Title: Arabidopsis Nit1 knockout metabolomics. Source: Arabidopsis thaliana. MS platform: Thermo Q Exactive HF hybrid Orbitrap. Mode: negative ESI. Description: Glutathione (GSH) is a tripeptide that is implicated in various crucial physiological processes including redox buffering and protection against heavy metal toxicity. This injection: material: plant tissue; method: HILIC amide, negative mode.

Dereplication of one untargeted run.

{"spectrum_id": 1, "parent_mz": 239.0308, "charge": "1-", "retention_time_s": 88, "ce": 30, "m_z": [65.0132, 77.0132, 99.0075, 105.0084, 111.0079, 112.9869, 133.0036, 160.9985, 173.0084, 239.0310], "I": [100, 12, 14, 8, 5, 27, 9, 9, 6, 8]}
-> Ion C9H7N2O6-, likely [M-H]- of C9H8N2O6; structure open.
Peaks: 239.0310 = C9H7N2O6- (precursor) | 173.0084 = C6H5O6- (C3H2N2 lost) | 112.9869 = C4HO4- | 111.0079 = C5H3O3- | 99.0075 = C4H3O3- | 77.0132 = C4HN2- | 65.0132 = C3HN2-

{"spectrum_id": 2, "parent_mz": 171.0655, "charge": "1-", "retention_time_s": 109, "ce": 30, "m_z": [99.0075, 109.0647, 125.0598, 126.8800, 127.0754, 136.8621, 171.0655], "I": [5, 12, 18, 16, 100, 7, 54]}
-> Ion formula C8H11O4-; adduct and structure open.
Peaks: 171.0655 = C8H11O4- (precursor) | 127.0754 = C7H11O2- (CO2 lost) | 125.0598 = C7H9O2- (CH2O2 lost) | 109.0647 = C7H9O- (CH2O3 lost) | 99.0075 = C4H3O3- (C4H8O lost)

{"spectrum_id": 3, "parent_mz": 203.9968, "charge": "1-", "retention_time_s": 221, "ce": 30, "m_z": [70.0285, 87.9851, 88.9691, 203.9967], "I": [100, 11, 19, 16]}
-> Ion C6H6NO5S-, likely [M-H]- of C6H7NO5S; structure open. Class: Carboxylic acids and derivatives.
Peaks: 203.9967 = C6H6NO5S- (precursor) | 88.9691 = C2HO2S- | 87.9851 = C2H2NOS- | 70.0285 = C3H4NO-

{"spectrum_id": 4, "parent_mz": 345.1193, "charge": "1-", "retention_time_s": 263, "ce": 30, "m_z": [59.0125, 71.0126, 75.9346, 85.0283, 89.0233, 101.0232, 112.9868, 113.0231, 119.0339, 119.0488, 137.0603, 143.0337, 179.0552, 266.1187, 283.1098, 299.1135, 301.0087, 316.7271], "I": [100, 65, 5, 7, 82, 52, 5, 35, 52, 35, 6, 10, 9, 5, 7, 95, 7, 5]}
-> Ion formula C15H21O9-; adduct and structure open.
Peaks: 179.0552 = C6H11O6- | 143.0337 = C6H7O4- | 137.0603 = C8H9O2- | 119.0488 = C8H7O- | 119.0339 = C4H7O4- | 113.0231 = C5H5O3- | 112.9868 = C4HO4- | 101.0232 = C4H5O3- | 89.0233 = C3H5O3- | 85.0283 = C4H5O2- | 71.0126 = C3H3O2- | 59.0125 = C2H3O2-

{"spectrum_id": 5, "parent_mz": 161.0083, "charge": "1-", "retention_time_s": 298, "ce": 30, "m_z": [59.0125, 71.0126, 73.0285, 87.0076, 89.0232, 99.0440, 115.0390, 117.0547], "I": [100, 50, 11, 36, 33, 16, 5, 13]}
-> Best ion formula, uncertain: C5H5O6-.
Peaks: 89.0232 = C3H5O3- (C2O3 lost) | 87.0076 = C3H3O3- (C2H2O3 lost) | 73.0285 = C3H5O2- (C2O4 lost) | 71.0126 = C3H3O2- (C2H2O4 lost) | 59.0125 = C2H3O2-

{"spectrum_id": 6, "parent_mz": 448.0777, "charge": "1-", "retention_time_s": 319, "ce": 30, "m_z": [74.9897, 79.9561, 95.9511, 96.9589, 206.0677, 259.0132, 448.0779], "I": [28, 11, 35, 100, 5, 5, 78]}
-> Level 3: related to the [M-H]- ion of 3-Methylthio-n-propyl glucosinolate, CSCCCC(=NOS(=O)(=O)O)SC1OC(CO)C(O)C(O)C1O, with +C3H6 (+42.0470 Da). Ion C14H26NO9S3-, neutral C14H27NO9S3.
Peaks: 448.0779 = C14H26NO9S3- (precursor) | 259.0132 = C7H15O4S3- | 206.0677 = C8H16NOS2- | 96.9589 = HO4S- | 74.9897 = C2H3OS-

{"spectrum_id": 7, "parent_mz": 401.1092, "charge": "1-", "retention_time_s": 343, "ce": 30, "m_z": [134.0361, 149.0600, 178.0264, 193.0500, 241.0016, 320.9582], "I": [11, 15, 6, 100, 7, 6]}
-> Ion formula C17H21O11-; adduct and structure open.
Peaks: 193.0500 = C10H9O4- | 149.0600 = C9H9O2-

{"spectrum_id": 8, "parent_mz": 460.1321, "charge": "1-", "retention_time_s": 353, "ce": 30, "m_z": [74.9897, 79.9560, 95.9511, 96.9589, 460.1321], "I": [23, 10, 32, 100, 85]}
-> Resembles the [M-H]- spectrum of (Methylsulfanyl)octyl glucosinolate (CSCCCCCCCCC(=NOS(=O)(=O)O)SC1OC(CO)C(O)C(O)C1O, m/z 476.1088); the precursor differs by +O -S. Formula C16H31NO10S2, [M-H]-.
Peaks: 460.1321 = C16H30NO10S2- (precursor) | 96.9589 = HO4S- | 74.9897 = C2H3OS-

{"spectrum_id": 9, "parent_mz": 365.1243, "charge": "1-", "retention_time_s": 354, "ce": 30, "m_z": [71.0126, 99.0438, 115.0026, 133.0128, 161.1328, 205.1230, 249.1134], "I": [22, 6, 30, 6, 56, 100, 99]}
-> Ion formula C18H21O8-; adduct and structure open.
Peaks: 205.1230 = C13H17O2- | 161.1328 = C12H17- | 133.0128 = C4H5O5- | 115.0026 = C4H3O4- | 99.0438 = C5H7O2- | 71.0126 = C3H3O2-

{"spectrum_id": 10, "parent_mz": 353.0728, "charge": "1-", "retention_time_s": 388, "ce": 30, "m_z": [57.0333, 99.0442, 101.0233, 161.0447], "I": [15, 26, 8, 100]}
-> Best ion formula, uncertain: C12H17O12-.
Peaks: 161.0447 = C6H9O5- | 101.0233 = C4H5O3- | 99.0442 = C5H7O2- | 57.0333 = C3H5O-

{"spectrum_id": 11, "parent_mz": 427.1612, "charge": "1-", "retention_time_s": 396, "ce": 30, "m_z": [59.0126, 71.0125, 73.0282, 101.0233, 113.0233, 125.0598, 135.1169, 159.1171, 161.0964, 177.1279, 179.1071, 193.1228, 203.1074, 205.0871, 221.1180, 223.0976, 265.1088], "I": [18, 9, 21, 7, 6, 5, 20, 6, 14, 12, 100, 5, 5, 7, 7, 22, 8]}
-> Ion C20H27O10-, likely [M-H]- of C20H28O10; structure open.
Peaks: 221.1180 = C13H17O3- | 203.1074 = C13H15O2- | 193.1228 = C12H17O2- | 179.1071 = C11H15O2- | 177.1279 = C12H17O- | 161.0964 = C11H13O- | 159.1171 = C12H15- | 135.1169 = C10H15- | 125.0598 = C7H9O2- | 113.0233 = C5H5O3- | 101.0233 = C4H5O3- | 73.0282 = C3H5O2- | 71.0125 = C3H3O2- | 59.0126 = C2H3O2-

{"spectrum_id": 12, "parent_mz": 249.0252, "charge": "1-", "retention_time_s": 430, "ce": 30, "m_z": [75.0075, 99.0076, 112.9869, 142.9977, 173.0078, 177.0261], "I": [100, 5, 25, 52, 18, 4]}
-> Ion C8H9O9-, likely [M-H]- of C8H10O9; structure open.
Peaks: 173.0078 = C6H5O6- (C2H4O3 lost) | 142.9977 = C5H3O5- | 112.9869 = C4HO4- | 99.0076 = C4H3O3- | 75.0075 = C2H3O3-
Structure candidates for C8H10O9 [M-H]-, most likely first: 0.12 bis(2-hydroxyacetyl) 2-hydroxybutanedioate, O=C(CO)OC(=O)CC(O)C(=O)OC(=O)CO | 0.88 not listed
